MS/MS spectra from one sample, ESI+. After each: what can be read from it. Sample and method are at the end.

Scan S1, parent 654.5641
654.5641(89.0) "precursor"
637.5396(3.6)
632.6324(8.9)
577.5176(29.9) "C37H69O4+"
549.4858(80.9) "C35H65O4+"
409.3308(16.3) "C25H45O4+"
383.3150(49.9) "C23H43O4+"
381.2990(100.0) "C23H41O4+"
355.2843(38.8) "C21H39O4+"
264.2698(3.4)
What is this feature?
Composition C39H76NO6+; not identified further. Confidence 0.99. Retention 8.4 min.

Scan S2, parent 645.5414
645.5402(100.0) "precursor"
640.5847(8.7)
623.5578(2.3)
605.5485(56.0)
341.3043(18.3) "C21H41O3+"
339.2891(16.7)
313.2750(1.2)
Which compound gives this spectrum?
Likely formula C39H74O5 ([M+Na]+, ion C39H74NaO5+). Likely class: Glycerolipids. Confidence 0.98. Retention 8.5 min.

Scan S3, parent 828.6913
828.6943(67.1) "precursor"
810.6827(100.0) "C48H92NO8+"
779.5957(11.9)
758.5692(12.8)
666.6404(4.0)
648.6284(36.9) "C42H82NO3+"
630.6179(29.9) "C42H80NO2+"
618.6187(5.4) "C41H80NO2+"
264.2688(12.5) "C18H34N+"
184.0730(4.3)
Annotation?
Composition C48H94NO9+; not identified further. Confidence 1.00. Retention 8.3 min.

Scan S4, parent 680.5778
680.5819(100.0) "precursor"
659.5211(22.4)
603.5341(11.6) "C39H71O4+"
575.5037(32.0) "C37H67O4+"
547.4726(7.4) "C35H63O4+"
435.3456(4.1) "C27H47O4+"
409.3317(31.2) "C25H45O4+"
407.3167(5.8) "C25H43O4+"
383.3162(7.6) "C23H43O4+"
381.3004(53.5) "C23H41O4+"
Which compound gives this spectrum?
Level 3: TG 38:2 | C41H74O6 | [M+NH4]+. Sum composition; the individual chains are not resolved. Retention 8.4 min.

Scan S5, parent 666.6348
666.6376(36.0) "precursor"
648.6299(100.0) "C42H82NO3+"
630.6199(35.7) "C42H80NO2+"
630.5582(7.8)
618.6204(9.4) "C41H80NO2+"
561.4865(13.7)
407.3154(16.6)
369.3011(19.5) "C22H41O4+"
264.2694(38.2) "C18H34N+"
252.2688(7.7) "C17H34N+"
Identity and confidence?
Lipid Cer 42:1;O3 (C42H83NO4, [M+H]+); chains and positions are not fixed. Confidence 0.94. Retention 8.2 min.

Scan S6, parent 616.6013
616.6008(100.0) "precursor"
598.6017(6.4)
557.1630(20.1)
343.3116(3.6)
268.2719(3.2)
264.2680(29.8) "C18H34N+"
262.2549(4.1)
252.2735(1.0)
250.2531(23.0) "C17H32N+"
238.2635(4.0)
Which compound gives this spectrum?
The ion is best explained as C41H78NO2+. Retention 8.2 min.

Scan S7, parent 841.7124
841.7145(100.0) "precursor"
839.0490(0.6)
837.6827(29.6)
823.7067(1.3) "C49H96N2O5P+"
783.5733(1.3)
782.6233(0.7)
778.6080(21.2)
654.6163(15.4)
184.0733(21.3) "C5H15NO4P+"
What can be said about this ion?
Fragments are those of a sphingomyelin. Mass fits SM 44:2;O2, C49H97N2O6P, as [M+H]+. Retention 8.3 min.

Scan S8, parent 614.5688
614.5700(26.8) "precursor"
597.5411(6.0)
579.5331(100.0) "C37H71O4+"
341.3052(55.0) "C21H41O3+"
313.2739(54.3) "C19H37O3+"
Identity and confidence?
Head-group and chain ions give diacylglycerol: DG 16:0_18:0, C37H72O5, [M+NH4]+. The spectrum gives chain length, not branching or attachment site. Retention 8.3 min.

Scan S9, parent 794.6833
794.6852(100.0) "precursor"
792.1713(1.7)
651.6479(1.2) "C46H83O+"
632.6342(6.5) "C42H82NO2+"
616.6383(3.6) "C42H82NO+"
614.6236(12.9) "C42H80NO+"
602.6231(1.8) "C41H80NO+"
282.2798(1.8) "C18H36NO+"
264.2692(19.0) "C18H34N+"
252.2692(1.6) "C17H34N+"
Identity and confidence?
Likely formula C48H93NO8 ([M+H-H2O]+, ion C48H92NO7+). Likely class: Sphingolipids. Confidence 0.99. Retention 8.3 min.

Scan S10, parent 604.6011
604.6012(100.0) "precursor"
586.5895(7.0)
574.5926(1.7) "C39H76NO+"
563.5386(2.3)
371.0539(17.0)
329.0075(2.7)
282.2787(5.6) "C18H36NO+"
264.2687(38.9) "C18H34N+"
252.2679(3.9) "C17H34N+"
195.0361(4.3)
Which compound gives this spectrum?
Composition C40H78NO2+; not identified further. Confidence 0.99. Retention 8.4 min.

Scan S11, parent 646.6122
646.6093(26.3) "precursor"
632.6326(27.1)
632.5286(9.3)
629.6033(12.8)
629.5482(33.9)
628.6006(100.0) "C42H78NO2+"
610.5943(8.5) "C42H76NO+"
282.2802(4.9) "C18H36NO+"
264.2678(31.8) "C18H34N+"
262.2516(20.0)
Which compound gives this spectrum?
Lipid: Cer 42:3;O2 (C42H79NO3, [M+H]+). Only the total of carbons and double bonds is known. Retention 8.1 min.

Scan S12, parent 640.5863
640.5848(28.6) "precursor"
623.5618(7.0) "C39H75O5+"
605.5488(100.0) "C39H73O4+"
341.3047(33.1) "C21H41O3+"
339.2891(32.9) "C21H39O3+"
265.2709(3.4)
264.2678(3.4)
Annotation?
Head-group and chain ions give diacylglycerol: DG 18:0_18:1, C39H74O5, [M+NH4]+. Retention 8.4 min.

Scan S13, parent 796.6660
796.6658(100.0) "precursor"
688.5865(11.3)
688.2007(10.7)
686.2018(17.9)
671.5583(6.6)
653.5516(5.2)
634.6119(5.5) "C41H80NO3+"
616.6015(18.0) "C41H78NO2+"
339.2887(4.3) "C21H39O3+"
264.2690(10.6) "C18H34N+"
Best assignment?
Level 3: HexCer 18:1;O2/23:1 | C47H89NO8 | [M+H]+. Double-bond positions are not determined. Retention 8.0 min.

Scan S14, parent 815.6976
815.6988(100.0) "precursor"
813.1205(4.1)
797.6924(9.4) "C47H94N2O5P+"
794.6861(1.6)
614.6216(0.9)
264.2691(1.1)
184.0734(43.6) "C5H15NO4P+"
What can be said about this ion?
Fragments are those of a sphingomyelin. Mass fits SM 42:1;O2, C47H95N2O6P, as [M+H]+. Only the total of carbons and double bonds is known. Retention 8.3 min.

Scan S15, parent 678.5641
678.5666(100.0) "precursor"
667.5277(30.8)
661.5405(8.1) "C41H73O6+"
645.5421(3.2)
601.5200(15.2) "C39H69O4+"
573.4882(23.1) "C37H65O4+"
407.3157(24.7) "C25H43O4+"
381.3004(35.1) "C23H41O4+"
379.2845(24.1) "C23H39O4+"
263.2371(3.3) "C18H31O+"
Best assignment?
Likely formula C41H72O6 ([M+NH4]+, ion C41H76NO6+). Confidence 0.95. Retention 8.1 min.

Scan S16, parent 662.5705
662.5701(54.2) "precursor"
657.5062(5.5)
645.5441(38.5) "C41H73O5+"
627.5344(22.9) "C41H71O4+"
361.2741(26.8) "C23H37O3+"
341.3050(100.0) "C21H41O3+"
287.2377(23.2) "C20H31O+"
269.2268(14.2) "C20H29+"
203.1793(9.0) "C15H23+"
189.1635(2.2)
What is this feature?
Lipid: DG 18:0_20:4 (C41H72O5, [M+NH4]+). Chain lengths come from the fragments; sn-positions and double-bond positions are open. Retention 8.0 min.

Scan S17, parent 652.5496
652.5497(100.0) "precursor"
634.6115(5.2)
617.5142(8.3) "C39H69O5+"
575.5028(39.1) "C37H67O4+"
547.4719(22.0) "C35H63O4+"
407.3158(21.0) "C25H43O4+"
381.3001(10.0) "C23H41O4+"
379.2845(65.6) "C23H39O4+"
355.2849(52.1) "C21H39O4+"
263.2373(8.1) "C18H31O+"
What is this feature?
Composition C39H74NO6+; not identified further. Likely class: Glycerolipids. Confidence 1.00. Retention 8.0 min.

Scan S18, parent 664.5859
664.5864(79.2) "precursor"
647.5580(31.0)
646.5403(9.7)
629.5492(100.0) "C41H73O4+"
628.6029(31.9)
367.3206(45.6) "C23H43O3+"
365.3051(11.8) "C23H41O3+"
339.2888(13.5) "C21H39O3+"
337.2735(41.1) "C21H37O3+"
262.2523(6.6) "C18H32N+"
Which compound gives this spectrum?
Fragments are those of a diacylglycerol. Mass fits DG 18:2_20:1, C41H74O5, as [M+NH4]+. Double-bond positions are not determined. Retention 8.1 min.

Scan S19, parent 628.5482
628.5512(88.5) "precursor"
551.5037(27.3) "C35H67O4+"
523.4724(25.1) "C33H63O4+"
383.3160(21.5) "C23H43O4+"
355.2851(100.0) "C21H39O4+"
239.2364(3.7)
What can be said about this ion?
Composition C37H74NO6+; not identified further. Confidence 1.00. Retention 8.3 min.

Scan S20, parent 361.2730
361.2749(100.0) "precursor"
287.2373(62.6) "C20H31O+"
269.2252(27.5)
203.1793(22.8) "C15H23+"
173.1382(8.3)
161.1306(7.6)
161.0999(7.3)
145.0999(9.3)
131.0897(7.9)
91.0553(8.7) "C7H7+"
Identity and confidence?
Composition C23H37O3+; not identified further. Confidence 0.99. Retention 8.1 min.

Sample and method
Species: Rattus norvegicus
Preparation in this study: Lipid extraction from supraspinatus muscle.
Health: rotator cuff tear
Setting: left shoulder
Time: 60 days after surgery
Material: supraspinatus muscle
Data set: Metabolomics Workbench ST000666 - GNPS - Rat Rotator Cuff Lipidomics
